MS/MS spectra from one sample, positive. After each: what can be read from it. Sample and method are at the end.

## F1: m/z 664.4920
81.070 111 C6H9+
95.085 130 C7H11+
109.101 98 C8H13+
123.116 106 C9H15+
137.132 79 C10H17+
211.206 74
239.237 99
254.249 75
523.466 999
523.526 274
Best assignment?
phosphatidylethanolamine; PE 30:0; C35H70NO8P; [M+H]+. RT = 8.8 min

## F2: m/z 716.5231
81.069 103 C6H9+
95.085 134 C7H11+
121.100 98 C9H13+
123.116 88 C9H15+
135.116 183 C10H15+
149.132 115 C11H17+
184.073 100 C5H15NO4P+
237.221 178 C16H29O+
265.252 238
575.500 999 C37H67O4+
Identity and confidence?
Composition C39H75NO8P+; not identified further. (p = 1.00). RT = 9.0 min

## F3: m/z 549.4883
81.069 696 C6H9+
83.085 626 C6H11+
85.101 441 C6H13+
95.085 994 C7H11+
97.101 556 C7H13+
109.101 614 C8H13+
121.101 517 C9H13+
135.116 571 C10H15+
237.221 485 C16H29O+
549.485 999 C35H65O4+ precursor
Which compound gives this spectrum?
Composition C35H65O4+; not identified further. Class: Glycerolipids. (p = 1.00). RT = 8.8 min

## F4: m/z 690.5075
95.085 130 C7H11+
109.101 96 C8H13+
135.117 106 C10H15+
139.111 62 C9H15O+
237.220 174 C16H29O+
239.236 130 C16H31O+
378.246 59
450.387 64
549.484 999 C35H65O4+
562.214 57
Annotation?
PE 32:1, C37H72NO8P, [M+H]+; phosphatidylethanolamine by its class-specific fragments. RT = 8.9 min

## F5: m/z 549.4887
71.085 472 C5H11+
81.069 714 C6H9+
83.085 623 C6H11+
95.085 999 C7H11+
97.101 536 C7H13+
109.101 648 C8H13+
121.101 521 C9H13+
135.116 507 C10H15+
237.221 469 C16H29O+
549.486 988 C35H65O4+ precursor
What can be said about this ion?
Composition C35H65O4+; not identified further. Class: Glycerolipids. (p = 1.00). RT = 8.9 min

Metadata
MS platform: LTQ Orbitrap Elite
This injection: run type: pooled QC
Project: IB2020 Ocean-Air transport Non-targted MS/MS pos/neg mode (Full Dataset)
